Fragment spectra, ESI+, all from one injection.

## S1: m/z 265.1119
81.0449[3]
122.0714[100] <C6H8N3+>
123.0683[1]
123.0747[7]
144.0480[26] <C6H10NOS+>
145.0514[2]
204.1385[1]
Interpretation: The ion is C12H17N4OS+. Likely class: Diazines. (p = 1.00). RT = 138 s

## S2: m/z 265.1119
81.0448[5] <C4H5N2+>
83.0857[1]
84.0446[3]
91.0542[5] <C7H7+>
102.0551[2]
122.0714[100] <C6H8N3+>
123.0683[1]
123.0748[7]
130.0501[12]
144.0479[29] <C6H10NOS+>
145.0512[1]
146.0437[1]
148.0606[4]
175.0966[1]
193.0863[1]
213.1124[1]
231.1225[1]
265.1122[2] <precursor>
Interpretation: The ion is C12H17N4OS+. Likely class: Diazines. (p = 1.00). RT = 149 s

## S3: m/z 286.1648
86.0967[9] <C5H12N+>
91.8891[8]
97.0650[13] <C6H9O+>
116.0710[7] <C5H10NO2+>
119.0859[9] <C9H11+>
125.0599[8] <C7H9O2+>
154.1230[19] <C9H16NO+>
180.1385[61] <C11H18NO+>
182.1178[72] <C10H16NO2+>
210.1128[79] <C11H16NO3+ loss of C3H8O2>
211.1167[11]
222.1491[25] <C13H20NO2+ loss of CH2O2 + H2O>
228.1232[45] <C11H18NO4+ loss of C3H6O>
250.1809[7]
253.1070[10]
264.8730[7]
268.1909[17]
286.1649[100] <precursor>
Interpretation: The ion is C14H24NO5+. (p = 0.97). RT = 139 s

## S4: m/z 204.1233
79.0544[9] <C6H7+>
81.0700[19] <C6H9+>
95.0855[22] <C7H11+>
105.0699[12] <C8H9+ loss of CH9NO4>
109.0648[14] <C7H9O+ loss of C2H9NO3>
123.0806[100] <C8H11O+ loss of CH7NO3>
124.0840[8]
133.0646[3]
141.0912[23] <C8H13O2+ loss of CH5NO2>
143.1068[7] <C8H15O2+ loss of CH3NO2>
151.0755[97] <C9H11O2+ loss of 2 H2O + NH3>
152.0788[9]
163.9404[3]
169.0860[57] <C9H13O3+ loss of H2O + NH3>
170.0896[8]
171.1017[5]
187.0967[59] <C9H15O4+ loss of NH3>
188.0998[5]
Interpretation: Likely formula C9H14O4 ([M+NH4]+, ion C9H18NO4+). (p = 0.98). RT = 134 s

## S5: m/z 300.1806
74.0966[7] <C4H12N+>
84.0809[11] <C5H10N+>
86.0965[12] <C5H12N+>
89.0598[14] <C4H9O2+>
95.0492[8] <C6H7O+>
95.0855[11] <C7H11+>
99.0442[7] <C5H7O2+>
128.0708[6] <C6H10NO2+>
133.0860[6] <C6H13O3+>
154.1227[19] <C9H16NO+>
166.1228[10] <C10H16NO+>
172.1337[7] <C9H18NO2+>
196.1335[9] <C11H18NO2+>
236.1643[50] <C14H22NO2+ loss of CH2O2 + H2O>
237.1675[9]
264.1590[22] <C15H22NO3+ loss of 2 H2O>
284.1857[23]
300.1805[100] <precursor>
Interpretation: The ion is C15H26NO5+. (p = 0.99). RT = 139 s

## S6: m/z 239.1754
86.0601[66] <C4H8NO+>
89.0597[8]
91.8885[8]
99.0440[14] <C5H7O2+>
105.0336[7] <C7H5O+>
111.0805[8] <C7H11O+>
126.0550[9] <C6H8NO2+>
135.0807[9] <C9H11O+>
154.1228[54] <C9H16NO+ loss of C4H7NO>
163.0753[8]
165.0909[8] <C10H13O2+ loss of C3H10N2>
166.1227[23] <C10H16NO+ loss of C3H7NO>
193.0865[10]
221.1647[13] <C13H21N2O+ loss of H2O>
222.1487[100] <C13H20NO2+ loss of NH3>
223.1434[8] <C12H19N2O2+ loss of CH4>
223.1525[20]
239.1751[50] <precursor>
Interpretation: The ion is C13H23N2O2+. (p = 0.95). RT = 147 s

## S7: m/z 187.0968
79.0544[14] <C6H7+>
81.0700[26] <C6H9+>
83.0856[3]
95.0855[40] <C7H11+ loss of C2H4O4>
105.0700[14] <C8H9+ loss of CH6O4>
105.9349[4]
111.0805[4] <C7H11O+ loss of C2H4O3>
119.9753[3]
123.0805[100] <C8H11O+ loss of CH2O2 + H2O>
124.0840[8]
125.0962[5] <C8H13O+ loss of CH2O3>
128.9507[3]
141.0912[19] <C8H13O2+ loss of CH2O2>
151.0755[20] <C9H11O2+ loss of 2 H2O>
153.0911[4]
163.9402[4]
169.0860[9] <C9H13O3+ loss of H2O>
187.0968[8] <precursor>
Interpretation: The ion is C9H15O4+. (p = 1.00). RT = 148 s

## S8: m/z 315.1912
86.0964[8] <C5H12N+>
108.0443[12] <C6H6NO+>
126.0553[18] <C6H8NO2+>
144.0658[20] <C6H10NO3+>
149.0598[11] <C9H9O2+>
154.1227[48] <C9H16NO+>
155.1262[6]
166.1227[51] <C10H16NO+>
196.1338[29] <C11H18NO2+>
220.1329[21] <C13H18NO2+ loss of C2H9NO3>
261.1597[100] <C15H21N2O2+ loss of 3 H2O>
262.1437[21] <C15H20NO3+ loss of 2 H2O + NH3>
262.1631[17]
279.1698[6] <C15H23N2O3+ loss of 2 H2O>
280.1544[11] <C15H22NO4+ loss of H2O + NH3>
297.1807[15] <C15H25N2O4+ loss of H2O>
298.1647[8] <C15H24NO5+ loss of NH3>
315.1913[24] <precursor>
Interpretation: Best ion formula, uncertain: C15H27N2O5+. (p = 0.79). RT = 141 s

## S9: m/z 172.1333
67.0545[6] <C5H7+>
71.0493[5]
86.0965[14]
93.0699[5] <C7H9+ loss of C2H9NO2>
95.0855[13] <C7H11+ loss of C2H7NO2>
100.1120[23]
109.1013[12] <C8H13+ loss of CH5NO2>
119.0857[11] <C9H11+ loss of 2 H2O + NH3>
122.0192[7]
130.9667[11]
137.0964[41] <C9H13O+ loss of H2O + NH3>
146.0601[8]
148.9771[15]
150.0142[10]
154.1227[100] <C9H16NO+ loss of H2O>
155.1067[8] <C9H15O2+ loss of NH3>
155.1260[10]
172.1332[58] <precursor>
Interpretation: Tentative: gabapentin (C9H17NO2, [M+H]+), NCC1(CC(=O)O)CCCCC1, or a close isomer. Compound class: Organic acids and derivatives > Carboxylic acids and derivatives. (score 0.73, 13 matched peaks). RT = 145 s

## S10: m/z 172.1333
55.0183[6] <C3H3O+>
89.9398[4]
95.0855[8] <C7H11+ loss of C2H7NO2>
97.0648[8]
100.1121[16]
109.1012[5] <C8H13+ loss of CH5NO2>
119.0857[8] <C9H11+ loss of 2 H2O + NH3>
122.0195[4]
128.1436[4]
130.9667[9]
137.0964[37] <C9H13O+ loss of H2O + NH3>
141.0913[6]
148.9771[14]
150.0142[8]
154.1227[100] <C9H16NO+ loss of H2O>
155.1068[7] <C9H15O2+ loss of NH3>
155.1260[9]
172.1332[54] <precursor>
Interpretation: Tentative: gabapentin (C9H17NO2, [M+H]+), O=C(O)CC1(CN)CCCCC1, or a close isomer. Compound class: Organic acids and derivatives / Carboxylic acids and derivatives. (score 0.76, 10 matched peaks). RT = 133 s

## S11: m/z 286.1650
96.0443[9] <C5H6NO+>
97.0284[13] <C5H5O2+>
123.0803[5] <C8H11O+>
154.1227[100] <C9H16NO+>
155.1263[14]
166.1227[57] <C10H16NO+>
172.0605[7] <C7H10NO4+>
196.1335[41] <C11H18NO2+ loss of C3H6O3>
207.1382[7] <C13H19O2+ loss of CH5NO3>
220.1331[46] <C13H18NO2+ loss of CH6O3>
221.1364[7]
250.1434[42] <C14H20NO3+ loss of 2 H2O>
250.1798[13]
251.1285[9] <C14H19O4+ loss of H2O + NH3>
251.1470[10]
268.1544[7] <C14H22NO4+ loss of H2O>
268.1900[21]
286.1651[27] <precursor>
Interpretation: Likely formula C14H23NO5 ([M+H]+, ion C14H24NO5+). (p = 0.95). RT = 150 s.
Structure candidates, most likely first: O=C1CC2(CCCCC2)CN1C1OC(CO)C(O)C1O as [M+H]+ (in silico), p=0.12 | CC(C)CC1CC(=O)N(CC2(O)OCC(O)C(O)C2O)C1 as [M+H-H2O]+, p=0.03 | not listed, p=0.85

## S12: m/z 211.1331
71.0494[11] <C4H7O+>
88.0757[5]
93.0699[8] <C7H9+>
95.0491[50] <C6H7O+>
95.0855[5] <C7H11+>
99.0440[100] <C5H7O2+>
100.0474[6]
105.0336[6] <C7H5O+>
109.0649[26] <C7H9O+>
111.0806[4] <C7H11O+>
133.1015[9] <C10H13+ loss of C2H6O3>
135.0806[17] <C9H11O+ loss of C3H8O2>
149.0600[9] <C9H9O2+ loss of C3H10O>
151.1117[11] <C10H15O+ loss of C2H4O2>
153.0911[28] <C9H13O2+ loss of C3H6O>
169.1224[26] <C10H17O2+ loss of C2H2O>
175.1120[5] <C12H15O+ loss of 2 H2O>
211.1330[6] <precursor>
Interpretation: The ion is C12H19O3+. (p = 1.00). RT = 137 s

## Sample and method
Organism: Homo sapiens
MS platform: Q Exactive
Study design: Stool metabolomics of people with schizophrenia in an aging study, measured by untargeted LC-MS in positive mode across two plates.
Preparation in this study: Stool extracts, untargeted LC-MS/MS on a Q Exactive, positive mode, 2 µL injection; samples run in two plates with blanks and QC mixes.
Material: stool
Clinical group: schizophrenia
Method: positive mode, Q Exactive
Dataset: Schizophrenia and aging study
Repository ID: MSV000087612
